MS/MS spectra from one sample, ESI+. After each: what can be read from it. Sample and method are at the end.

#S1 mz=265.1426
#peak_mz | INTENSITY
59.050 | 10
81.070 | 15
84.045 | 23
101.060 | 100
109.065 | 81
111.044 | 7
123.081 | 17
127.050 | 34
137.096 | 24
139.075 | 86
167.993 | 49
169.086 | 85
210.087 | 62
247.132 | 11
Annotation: The ion is C15H21O4+. Confidence 1.00. It comes off at 1234 s.
Peaks: m/z 169.086 C9H13O3+ (loss of C6H8O); m/z 139.075 C8H11O2+; m/z 137.096 C9H13O+; m/z 123.081 C8H11O+; m/z 111.044 C6H7O2+; m/z 109.065 C7H9O+; m/z 101.060 C5H9O2+; m/z 81.070 C6H9+; m/z 59.050 C3H7O+

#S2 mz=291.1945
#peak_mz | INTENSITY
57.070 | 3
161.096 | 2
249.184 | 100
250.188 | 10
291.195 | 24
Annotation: The ion is C18H27O3+. Confidence 0.98. It comes off at 1438 s.
Peaks: m/z 291.195 C18H27O3+ precursor; m/z 249.184 C16H25O2+ (loss of C2H2O)

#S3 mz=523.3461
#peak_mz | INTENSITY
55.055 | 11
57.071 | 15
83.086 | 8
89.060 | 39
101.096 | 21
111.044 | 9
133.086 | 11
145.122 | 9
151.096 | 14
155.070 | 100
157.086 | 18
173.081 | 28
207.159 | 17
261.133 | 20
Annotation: The ion is C26H51O10+. Class: Organooxygen compounds. Confidence 0.99. It comes off at 1457 s.
Peaks: m/z 261.133 C12H21O6+; m/z 207.159 C10H23O4+; m/z 173.081 C8H13O4+; m/z 157.086 C8H13O3+; m/z 155.070 C8H11O3+; m/z 151.096 C6H15O4+; m/z 145.122 C8H17O2+; m/z 133.086 C6H13O3+; m/z 111.044 C6H7O2+; m/z 101.096 C6H13O+; m/z 89.060 C4H9O2+; m/z 83.086 C6H11+; m/z 57.071 C4H9+; m/z 55.055 C4H7+

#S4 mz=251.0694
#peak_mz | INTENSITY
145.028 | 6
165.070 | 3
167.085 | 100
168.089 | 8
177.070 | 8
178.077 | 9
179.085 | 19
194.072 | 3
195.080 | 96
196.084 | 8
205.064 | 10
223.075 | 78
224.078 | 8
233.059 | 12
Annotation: The ion is C16H11O3+. Confidence 1.00. It comes off at 1495 s.
Peaks: m/z 233.059 C16H9O2+ (loss of H2O); m/z 223.075 C15H11O2+ (loss of CO); m/z 205.064 C15H9O+ (loss of CH2O2); m/z 195.080 C14H11O+ (loss of C2O2); m/z 179.085 C14H11+ (loss of C2O3); m/z 177.070 C14H9+ (loss of C2H2O3); m/z 167.085 C13H11+ (loss of C3O3); m/z 145.028 C9H5O2+

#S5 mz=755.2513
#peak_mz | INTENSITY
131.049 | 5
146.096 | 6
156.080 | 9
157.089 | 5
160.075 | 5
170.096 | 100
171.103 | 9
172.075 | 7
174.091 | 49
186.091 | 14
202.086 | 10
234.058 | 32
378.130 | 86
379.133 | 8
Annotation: No annotation. It comes off at 1505 s.

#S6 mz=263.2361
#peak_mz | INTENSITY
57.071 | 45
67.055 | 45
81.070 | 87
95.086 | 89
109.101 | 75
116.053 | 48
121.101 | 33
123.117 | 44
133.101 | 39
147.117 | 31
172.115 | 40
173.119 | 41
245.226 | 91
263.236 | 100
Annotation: The ion is C18H31O+. Class: Fatty Acyls. Confidence 1.00. It comes off at 1631 s.
Peaks: m/z 263.236 C18H31O+ precursor; m/z 245.226 C18H29+ (loss of H2O); m/z 147.117 C11H15+; m/z 133.101 C10H13+; m/z 123.117 C9H15+; m/z 121.101 C9H13+; m/z 109.101 C8H13+; m/z 95.086 C7H11+; m/z 81.070 C6H9+; m/z 67.055 C5H7+; m/z 57.071 C4H9+

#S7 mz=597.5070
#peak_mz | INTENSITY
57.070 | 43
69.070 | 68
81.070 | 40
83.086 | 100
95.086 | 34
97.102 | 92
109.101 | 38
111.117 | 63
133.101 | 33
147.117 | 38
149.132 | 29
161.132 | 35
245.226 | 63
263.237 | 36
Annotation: The ion is C36H69O6+. Confidence 0.92. It comes off at 1636 s.
Peaks: m/z 263.237 C18H31O+; m/z 245.226 C18H29+; m/z 161.132 C12H17+; m/z 149.132 C11H17+; m/z 147.117 C11H15+; m/z 133.101 C10H13+; m/z 111.117 C8H15+; m/z 109.101 C8H13+; m/z 97.102 C7H13+; m/z 95.086 C7H11+; m/z 83.086 C6H11+; m/z 81.070 C6H9+; m/z 69.070 C5H9+; m/z 57.070 C4H9+

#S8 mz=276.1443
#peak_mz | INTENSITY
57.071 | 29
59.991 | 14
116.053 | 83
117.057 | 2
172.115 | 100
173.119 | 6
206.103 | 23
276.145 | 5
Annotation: C13H26NOS2+; most likely C13H25NOS2 as [M+H]+. No structure assigned. Confidence 0.74. It comes off at 1760 s.
Structure candidates for C13H25NOS2 [M+H]+, most likely first: 21% CCCCN(CCCC)C(=S)SCCC(C)=O (in silico); 79% not listed
Peaks: m/z 276.145 C13H26NOS2+ precursor; m/z 206.103 C9H20NS2+ (loss of C4H6O); m/z 172.115 C9H18NS+; m/z 116.053 C5H10NS+; m/z 59.991 CH2NS+; m/z 57.071 C4H9+

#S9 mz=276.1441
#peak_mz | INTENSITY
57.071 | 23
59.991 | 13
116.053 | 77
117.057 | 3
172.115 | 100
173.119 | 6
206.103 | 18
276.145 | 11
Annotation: C13H26NOS2+; most likely C13H25NOS2 as [M+H]+. No structure assigned. Confidence 0.74. It comes off at 1791 s.
Structure candidates for C13H25NOS2 [M+H]+, most likely first: 21% CCCCN(CCCC)C(=S)SCCC(C)=O (in silico); 79% not listed
Peaks: m/z 276.145 C13H26NOS2+ precursor; m/z 206.103 C9H20NS2+ (loss of C4H6O); m/z 172.115 C9H18NS+; m/z 116.053 C5H10NS+; m/z 59.991 CH2NS+; m/z 57.071 C4H9+

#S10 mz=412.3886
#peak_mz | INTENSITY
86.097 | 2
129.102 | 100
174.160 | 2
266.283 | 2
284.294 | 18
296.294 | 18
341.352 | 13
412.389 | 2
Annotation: The ion is C24H50N3O2+. Confidence 0.98. It comes off at 1843 s.
Peaks: m/z 412.389 C24H50N3O2+ precursor; m/z 341.352 C21H45N2O+ (loss of C3H5NO); m/z 296.294 C19H38NO+; m/z 284.294 C18H38NO+; m/z 129.102 C6H13N2O+

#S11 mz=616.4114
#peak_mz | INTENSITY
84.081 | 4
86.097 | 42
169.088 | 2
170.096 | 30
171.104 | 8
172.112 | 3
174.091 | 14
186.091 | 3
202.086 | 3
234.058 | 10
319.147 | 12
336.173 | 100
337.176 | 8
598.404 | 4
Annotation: C35H58N3O4S+; most likely C35H57N3O4S as [M+H]+. No structure assigned. Confidence 0.93. It comes off at 1928 s.
Structure candidates for C35H57N3O4S [M+H]+, most likely first: 20% CCCCCCC(O)CC=CCCCCCCCC(=O)NCCCCCNS(=O)(=O)c1cccc2c(N(C)C)cccc12 (in silico); 80% not listed
Peaks: m/z 336.173 C17H26N3O2S+; m/z 319.147 C17H23N2O2S+; m/z 234.058 C12H12NO2S+; m/z 174.091 C11H12NO+; m/z 170.096 C12H12N+; m/z 86.097 C5H12N+; m/z 84.081 C5H10N+

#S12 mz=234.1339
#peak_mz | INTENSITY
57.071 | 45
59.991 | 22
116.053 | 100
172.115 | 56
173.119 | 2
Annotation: C11H24NS2+; most likely C11H23NS2 as [M+H]+. No structure assigned. Confidence 0.98. It comes off at 2011 s.
Structure candidates for C11H23NS2 [M+H]+, most likely first: 43% ethyl N,N-dibutylcarbamodithioate, CCCCN(CCCC)C(=S)SCC; 13% ethyl N,N-bis(2-methylpropyl)carbamodithioate, CCSC(=S)N(CC(C)C)CC(C)C; 44% not listed
Peaks: m/z 172.115 C9H18NS+ (loss of C2H6S); m/z 116.053 C5H10NS+; m/z 59.991 CH2NS+; m/z 57.071 C4H9+

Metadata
Source given for the study: environmental samples
Study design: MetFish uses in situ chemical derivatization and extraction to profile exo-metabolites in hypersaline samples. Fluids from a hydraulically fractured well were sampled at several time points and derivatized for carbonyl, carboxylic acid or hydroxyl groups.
Method: carboxylic derivatization
Dataset: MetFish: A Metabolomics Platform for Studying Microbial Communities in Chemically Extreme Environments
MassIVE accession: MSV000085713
